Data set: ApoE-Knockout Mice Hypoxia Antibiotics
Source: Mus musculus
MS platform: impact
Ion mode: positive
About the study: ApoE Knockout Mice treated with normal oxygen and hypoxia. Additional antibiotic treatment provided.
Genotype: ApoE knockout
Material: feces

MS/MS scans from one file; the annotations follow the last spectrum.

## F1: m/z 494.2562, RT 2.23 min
Peak: 126.021 / 100 "C2H8NO3S+"; Peak: 208.063 / 62 "C7H14NO4S+"; Peak: 209.132 / 58 "C16H17+"; Peak: 353.247 / 57 "C24H33O2+"; Peak: 227.142 / 45 "C16H19O+"; Peak: 335.235 / 44 "C24H31O+"; Peak: 462.266 / 42; Peak: 159.117 / 39 "C12H15+"; Peak: 337.251 / 38 "C24H33O+"; Peak: 171.116 / 34 "C13H15+"; Peak: 211.146 / 33; Peak: 319.240 / 31 "C24H31+"; Peak: 197.132 / 30 "C15H17+"; Peak: 333.218 / 29; Peak: 317.225 / 29 "C24H29+"; Peak: 199.148 / 28 "C15H19+"; Peak: 478.259 / 28; Peak: 177.127 / 27 "C12H17O+"; Peak: 145.102 / 25 "C11H13+"; Peak: 215.141 / 25; Peak: 155.084 / 24; Peak: 173.133 / 24 "C13H17+"
## F2: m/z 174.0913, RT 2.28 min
Peak: 146.060 / 100 "C9H8NO+ (C2H4 lost)"; Peak: 117.057 / 51 "C8H7N+•"; Peak: 118.065 / 29 "C8H8N+ (C3H4O lost)"; Peak: 145.052 / 12 "C9H7NO+•"; Peak: 147.061 / 9; Peak: 128.050 / 9 "C9H6N+ (C2H6O lost)"; Peak: 91.052 / 8; Peak: 92.058 / 5; Peak: 116.969 / 5; Peak: 115.048 / 4; Peak: 119.067 / 4
## F3: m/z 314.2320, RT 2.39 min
Peak: 85.029 / 100 "C4H5O2+"; Peak: 109.099 / 54; Peak: 227.116 / 54; Peak: 145.101 / 42 "C11H13+"; Peak: 255.160 / 41 "C14H23O4+ (C3H9N lost)"; Peak: 144.102 / 35 "C7H14NO2+"; Peak: 255.112 / 33; Peak: 107.085 / 31 "C8H11+"; Peak: 211.149 / 30 "C16H19+"; Peak: 240.090 / 26; Peak: 169.100 / 25; Peak: 269.128 / 25; Peak: 131.085 / 24 "C10H11+"; Peak: 211.090 / 23; Peak: 213.101 / 22; Peak: 161.069 / 21; Peak: 129.070 / 19 "C10H9+"; Peak: 167.085 / 19 "C13H11+"; Peak: 241.130 / 18; Peak: 105.071 / 18; Peak: 243.114 / 18; Peak: 241.092 / 18
## F4: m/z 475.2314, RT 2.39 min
Peak: 171.117 / 100 "C13H15+"; Peak: 299.198 / 38 "C20H27O2+"; Peak: 183.116 / 22 "C14H15+"; Peak: 145.101 / 19 "C11H13+"; Peak: 300.205 / 13; Peak: 172.120 / 12; Peak: 253.195 / 11 "C19H25+"; Peak: 157.101 / 9 "C12H13+"; Peak: 143.086 / 8 "C11H11+"; Peak: 131.088 / 7; Peak: 129.070 / 7 "C10H9+"; Peak: 197.134 / 6; Peak: 147.114 / 5; Peak: 251.179 / 5 "C19H23+"; Peak: 155.084 / 5 "C12H11+"; Peak: 131.033 / 4 "C5H7O4+"; Peak: 169.101 / 4 "C13H13+"; Peak: 269.190 / 4 "C19H25O+"; Peak: 109.101 / 4 "C8H13+"
## F5: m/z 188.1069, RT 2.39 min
Peak: 145.088 / 100 "C10H11N+•"; Peak: 144.080 / 20 "C10H10N+ (C2H4O lost)"; Peak: 146.092 / 14; Peak: 173.084 / 12 "C11H11NO+•"; Peak: 130.065 / 11 "C9H8N+ (C3H6O lost)"; Peak: 174.089 / 5; Peak: 128.062 / 4
## F6: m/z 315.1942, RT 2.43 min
Peak: 145.102 / 100 "C11H13+"; Peak: 315.196 / 70 "precursor"; Peak: 195.116 / 51 "C15H15+"; Peak: 251.179 / 46 "C19H23+ (CH2O2 + H2O lost)"; Peak: 183.117 / 44 "C14H15+"; Peak: 282.160 / 39 "C19H22O2+•"; Peak: 169.101 / 34 "C13H13+"; Peak: 236.155 / 32 "C18H20+•"; Peak: 157.101 / 31 "C12H13+"; Peak: 129.068 / 30; Peak: 181.099 / 25; Peak: 131.086 / 25 "C10H11+"; Peak: 196.119 / 23; Peak: 146.106 / 22; Peak: 85.028 / 22 "C4H5O2+"; Peak: 237.162 / 20 "C18H21+ (C2H6O3 lost)"; Peak: 209.131 / 20; Peak: 167.088 / 19; Peak: 197.132 / 18 "C15H17+"; Peak: 211.144 / 18; Peak: 171.115 / 16; Peak: 199.150 / 16
## F7: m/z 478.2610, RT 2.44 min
Peak: 353.246 / 100 "C24H33O2+"; Peak: 126.022 / 95 "C2H8NO3S+"; Peak: 335.236 / 72 "C24H31O+"; Peak: 217.159 / 60 "C15H21O+"; Peak: 478.261 / 56 "precursor"; Peak: 199.148 / 52 "C15H19+"; Peak: 161.096 / 42 "C11H13O+"; Peak: 208.064 / 42 "C7H14NO4S+"; Peak: 177.126 / 39 "C12H17O+"; Peak: 175.112 / 36 "C12H15O+"; Peak: 175.148 / 33 "C13H19+"; Peak: 163.112 / 31 "C11H15O+"; Peak: 354.249 / 29; Peak: 171.116 / 29; Peak: 133.102 / 29 "C10H13+"; Peak: 159.117 / 27 "C12H15+"; Peak: 145.101 / 26 "C11H13+"; Peak: 183.117 / 26 "C14H15+"; Peak: 342.171 / 26 "C20H24NO4+"; Peak: 119.085 / 25 "C9H11+"; Peak: 189.127 / 23 "C13H17O+"; Peak: 173.133 / 23 "C13H17+"
## F8: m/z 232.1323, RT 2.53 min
Peak: 204.101 / 100 "C12H14NO2+ (C2H4 lost)"; Peak: 189.077 / 50 "C11H11NO2+•"; Peak: 162.090 / 21; Peak: 161.084 / 18 "C10H11NO+•"; Peak: 175.098 / 17; Peak: 176.107 / 15 "C11H14NO+ (C3H4O lost)"; Peak: 205.104 / 14; Peak: 132.079 / 13; Peak: 135.104 / 10; Peak: 160.074 / 9; Peak: 190.080 / 8; Peak: 232.132 / 8 "precursor"; Peak: 134.097 / 7 "C9H12N+ (C5H6O2 lost)"; Peak: 202.085 / 7 "C12H12NO2+ (C2H6 lost)"; Peak: 174.092 / 6 "C11H12NO+ (C3H6O lost)"; Peak: 146.096 / 5 "C10H12N+ (C4H6O2 lost)"; Peak: 203.094 / 5; Peak: 201.112 / 5; Peak: 148.112 / 5 "C10H14N+ (C4H4O2 lost)"; Peak: 133.085 / 5; Peak: 158.097 / 5 "C11H12N+ (C3H6O2 lost)"; Peak: 187.096 / 5
## F9: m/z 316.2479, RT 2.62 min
Peak: 85.029 / 100 "C4H5O2+"; Peak: 316.246 / 19 "precursor"; Peak: 143.086 / 16 "C11H11+"; Peak: 257.177 / 10; Peak: 144.101 / 9 "C7H14NO2+"; Peak: 129.078 / 9; Peak: 151.113 / 8; Peak: 117.070 / 8 "C9H9+"; Peak: 171.081 / 8; Peak: 215.117 / 8; Peak: 258.171 / 8 "C13H24NO4+ (C4H10 lost)"; Peak: 91.050 / 8; Peak: 155.138 / 7; Peak: 105.033 / 7 "C7H5O+"; Peak: 149.094 / 7; Peak: 217.159 / 7 "C15H21O+ (C2H13NO3 lost)"; Peak: 85.003 / 7; Peak: 133.104 / 7; Peak: 79.060 / 7; Peak: 243.128 / 6; Peak: 162.103 / 6; Peak: 102.093 / 6
## F10: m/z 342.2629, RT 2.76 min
Peak: 85.029 / 100 "C4H5O2+"; Peak: 342.265 / 52 "precursor"; Peak: 144.101 / 34 "C7H14NO2+"; Peak: 86.035 / 13; Peak: 107.089 / 11; Peak: 283.187 / 10; Peak: 285.197 / 10; Peak: 130.078 / 9; Peak: 284.189 / 9; Peak: 121.100 / 9 "C9H13+"; Peak: 97.103 / 8; Peak: 145.103 / 8; Peak: 94.076 / 7; Peak: 211.107 / 7; Peak: 103.035 / 7; Peak: 205.166 / 6; Peak: 207.173 / 6 "C14H23O+"; Peak: 287.091 / 6; Peak: 113.006 / 6; Peak: 181.160 / 6; Peak: 159.115 / 6; Peak: 185.089 / 6
## F11: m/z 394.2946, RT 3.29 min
Peak: 394.295 / 100 "precursor"; Peak: 85.027 / 68 "C4H5O2+"; Peak: 144.102 / 46 "C7H14NO2+"; Peak: 107.086 / 30 "C8H11+"; Peak: 191.180 / 23 "C14H23+"; Peak: 202.122 / 23 "C13H16NO+"; Peak: 135.116 / 20 "C10H15+"; Peak: 105.068 / 18; Peak: 93.068 / 18; Peak: 95.084 / 17; Peak: 133.101 / 17 "C10H13+"; Peak: 149.097 / 16; Peak: 233.189 / 16 "C16H25O+"; Peak: 121.101 / 15 "C9H13+"; Peak: 91.055 / 14; Peak: 131.084 / 14; Peak: 159.115 / 13; Peak: 192.181 / 12; Peak: 149.133 / 12 "C11H17+"; Peak: 135.080 / 11 "C9H11O+"; Peak: 189.162 / 10; Peak: 215.183 / 10
## F12: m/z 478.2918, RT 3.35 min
Peak: 337.273 / 100 "C21H37O3+"; Peak: 184.073 / 64 "C5H15NO4P+"; Peak: 104.107 / 32 "C5H14NO+"; Peak: 308.294 / 31 "C20H38NO+"; Peak: 338.277 / 22; Peak: 306.277 / 20 "C20H36NO+"; Peak: 98.984 / 17 "H4O4P+"; Peak: 124.999 / 12 "C2H6O4P+"; Peak: 181.023 / 11; Peak: 86.098 / 11; Peak: 299.258 / 10 "C18H35O3+"; Peak: 105.070 / 9 "C8H9+"; Peak: 93.065 / 8; Peak: 216.063 / 8 "C5H15NO6P+"; Peak: 119.087 / 8; Peak: 124.015 / 8 "C2H7NO3P+"; Peak: 153.095 / 8; Peak: 307.282 / 8; Peak: 263.240 / 8; Peak: 121.094 / 8; Peak: 163.147 / 7; Peak: 135.120 / 7
## F13: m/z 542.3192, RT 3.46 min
Peak: 184.073 / 100; Peak: 483.246 / 84 "C23H41NaO7P+ (C3H9N lost)"; Peak: 104.107 / 51 "C5H14NO+"; Peak: 146.982 / 25 "C2H5NaO4P+"; Peak: 484.251 / 24; Peak: 542.320 / 23 "precursor"; Peak: 86.096 / 13 "C5H12N+"; Peak: 337.272 / 13; Peak: 485.253 / 9; Peak: 119.085 / 6 "C9H11+"; Peak: 176.993 / 6; Peak: 185.078 / 6; Peak: 125.001 / 6; Peak: 240.088 / 5; Peak: 160.044 / 5; Peak: 164.990 / 5; Peak: 439.216 / 5; Peak: 359.251 / 5
## F14: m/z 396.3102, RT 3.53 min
Peak: 85.029 / 100 "C4H5O2+"; Peak: 396.309 / 82 "precursor"; Peak: 144.102 / 61 "C7H14NO2+"; Peak: 109.101 / 16 "C8H13+"; Peak: 95.084 / 15; Peak: 217.196 / 14 "C16H25+"; Peak: 133.100 / 13 "C10H13+"; Peak: 161.132 / 12 "C12H17+"; Peak: 91.054 / 12 "C7H7+"; Peak: 147.115 / 11; Peak: 135.115 / 11; Peak: 151.111 / 11 "C10H15O+"; Peak: 105.068 / 10; Peak: 93.070 / 10 "C7H9+"; Peak: 123.118 / 10 "C9H15+"; Peak: 235.205 / 10 "C16H27O+"; Peak: 151.145 / 9; Peak: 119.084 / 9; Peak: 175.148 / 9 "C13H19+"; Peak: 107.084 / 9; Peak: 86.032 / 8; Peak: 84.084 / 8
## F15: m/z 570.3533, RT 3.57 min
Peak: 184.073 / 100 "C5H15NO4P+"; Peak: 104.106 / 22 "C5H14NO+"; Peak: 185.076 / 17; Peak: 125.002 / 9; Peak: 230.115 / 6 "C7H21NO5P+"; Peak: 183.108 / 5; Peak: 121.071 / 5; Peak: 158.078 / 5; Peak: 105.069 / 5 "C8H9+"; Peak: 163.017 / 5; Peak: 104.056 / 4; Peak: 146.972 / 4; Peak: 258.113 / 4 "C15H16NO3+"; Peak: 229.068 / 4; Peak: 557.778 / 4; Peak: 253.120 / 4 "C10H22O5P+"; Peak: 347.706 / 4; Peak: 541.003 / 4
## F16: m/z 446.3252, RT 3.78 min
Peak: 446.326 / 100 "precursor"; Peak: 85.029 / 48 "C4H5O2+"; Peak: 144.102 / 36 "C7H14NO2+"; Peak: 133.103 / 26; Peak: 119.085 / 24 "C9H11+"; Peak: 169.025 / 23; Peak: 105.067 / 22; Peak: 95.086 / 21 "C7H11+"; Peak: 183.114 / 20; Peak: 145.103 / 20; Peak: 117.069 / 19 "C9H9+"; Peak: 161.132 / 18 "C12H17+"; Peak: 91.055 / 18 "C7H7+"; Peak: 107.086 / 17 "C8H11+"; Peak: 92.060 / 17; Peak: 147.117 / 16 "C11H15+"; Peak: 188.152 / 16; Peak: 165.090 / 15 "C10H13O2+"; Peak: 131.086 / 15 "C10H11+"; Peak: 96.093 / 14; Peak: 121.098 / 14; Peak: 241.196 / 14 "C18H25+"
## F17: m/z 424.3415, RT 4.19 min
Peak: 424.341 / 100 "precursor"; Peak: 85.029 / 68 "C4H5O2+"; Peak: 144.102 / 30 "C7H14NO2+"; Peak: 95.084 / 8; Peak: 123.119 / 8; Peak: 109.101 / 7 "C8H13+"; Peak: 113.001 / 7; Peak: 263.237 / 6 "C18H31O+"; Peak: 133.097 / 6; Peak: 145.106 / 6; Peak: 86.031 / 5; Peak: 147.115 / 5; Peak: 161.131 / 5 "C12H17+"; Peak: 119.085 / 4 "C9H11+"; Peak: 151.115 / 4; Peak: 107.086 / 4; Peak: 175.150 / 4; Peak: 162.115 / 4; Peak: 199.101 / 4; Peak: 270.179 / 4; Peak: 165.094 / 4; Peak: 264.240 / 4
## F18: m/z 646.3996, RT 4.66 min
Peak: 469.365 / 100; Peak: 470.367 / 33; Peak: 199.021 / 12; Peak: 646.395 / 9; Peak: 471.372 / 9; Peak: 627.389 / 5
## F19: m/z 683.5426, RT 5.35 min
Peak: 353.266 / 100 "C19H38NaO4+"; Peak: 354.265 / 14; Peak: 184.072 / 13 "C9H12O4+•"; Peak: 300.287 / 11; Peak: 126.060 / 7; Peak: 225.116 / 6; Peak: 251.134 / 6; Peak: 301.284 / 6; Peak: 254.280 / 5; Peak: 158.960 / 5; Peak: 352.710 / 5; Peak: 186.084 / 5; Peak: 227.140 / 5; Peak: 666.603 / 5; Peak: 118.081 / 5; Peak: 348.694 / 5; Peak: 282.284 / 4; Peak: 216.927 / 4; Peak: 374.253 / 4
## F20: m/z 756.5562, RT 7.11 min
Peak: 184.074 / 100 "C5H15NO4P+"; Peak: 756.562 / 24 "precursor"; Peak: 146.982 / 7; Peak: 571.468 / 5 "C37H63O4+"; Peak: 185.076 / 4
## F21: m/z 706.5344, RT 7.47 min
Peak: 184.074 / 100 "C5H15NO4P+"; Peak: 495.269 / 16; Peak: 552.338 / 16; Peak: 551.329 / 15; Peak: 607.394 / 13; Peak: 663.458 / 10; Peak: 664.453 / 10; Peak: 608.390 / 8; Peak: 185.075 / 8; Peak: 439.204 / 7; Peak: 86.098 / 6; Peak: 195.104 / 6; Peak: 127.986 / 5; Peak: 133.084 / 5; Peak: 104.109 / 5; Peak: 252.209 / 5; Peak: 552.486 / 5; Peak: 622.400 / 5; Peak: 626.381 / 5; Peak: 355.067 / 5; Peak: 417.338 / 5; Peak: 496.266 / 5

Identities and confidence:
F1 (494.2562): Ion formula C26H40NO6S+; adduct and structure open. Another ion of the same compound would help confirm this.
F2 (174.0913): Ion C11H12NO+, likely [M+H]+ of C11H11NO; structure open. Estimated probability 0.99.
Ranked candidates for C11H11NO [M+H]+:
  8-ethoxyquinoline, CCOc1cccc2cccnc12 0.18
  none of these 0.82
F3 (314.2320): Fragments are those of a acylcarnitine. Mass fits CAR 10:1, C17H31NO4, as [M+H]+.
F4 (475.2314): Ion C26H35O8+, likely [M+H]+ of C26H34O8; structure open.
F5 (188.1069): Ion C12H14NO+, likely [M+H]+ of C12H13NO; structure open. Estimated probability 0.93.
F6 (315.1942): Ion formula C20H27O3+; adduct and structure open. Estimated probability 1.00.
F7 (478.2610): Ion C26H40NO5S+, likely [M+H]+ of C26H39NO5S; structure open. Class: Steroids and steroid derivatives.
Ranked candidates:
  CC(CCC(=O)NCCS(=O)(=O)O)C1CCC2C3C=CC4=CC(=O)CCC4(C)C3CCC12C as [M+H]+ (in silico) 0.17
  CC(CCC(=O)NCCS(=O)(=O)O)C1CCC2C3C(O)CC4=CC(=O)CCC4(C)C3CCC12C as [M+H-H2O]+ 0.06
  none of these 0.77
F8 (232.1323): Ion formula C14H18NO2+; adduct and structure open. Estimated probability 0.99.
Ranked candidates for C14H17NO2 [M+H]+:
  6-ethoxy-2,2,4-trimethylquinolin-8-one, CCOC1=CC(=O)C2=NC(C)(C)C=C(C)C2=C1 0.17
  none of these 0.83
F9 (316.2479): Ion formula C17H34NO4+; adduct and structure open.
F10 (342.2629): Ion formula C19H36NO4+; adduct and structure open. Class: Fatty Acyls.
F11 (394.2946): CAR 16:3, C23H39NO4, [M+H]+; acylcarnitine by its class-specific fragments.
F12 (478.2918): Ion formula C23H45NO7P+; adduct and structure open. Estimated probability 0.99.
F13 (542.3192): Ion formula C26H50NNaO7P+; adduct and structure open. Class: Glycerophospholipids. Estimated probability 0.97.
F14 (396.3102): Ion C23H42NO4+, likely [M]+ of C23H42NO4; structure open. Class: Fatty Acyls. Estimated probability 0.93.
F15 (570.3533): lysophosphatidylcholine; LPC 22:5; C30H52NO7P; [M+H]+. The chain is known only by its carbons and double bonds.
F16 (446.3252): Ion formula C27H44NO4+; adduct and structure open. Estimated probability 0.95.
F17 (424.3415): Ion formula C25H46NO4+; adduct and structure open. Estimated probability 0.99.
F18 (646.3996): Not annotated.
F19 (683.5426): Ion formula C38H76NaO8+; adduct and structure open. Estimated probability 0.95.
F20 (756.5562): Ion C42H79NO8P+, likely [M+H]+ of C42H78NO8P; structure open. Class: Glycerophospholipids. Estimated probability 0.96.
F21 (706.5344): [M+H]+ of PC 30:0, C38H76NO8P (rule-based lipid annotation).
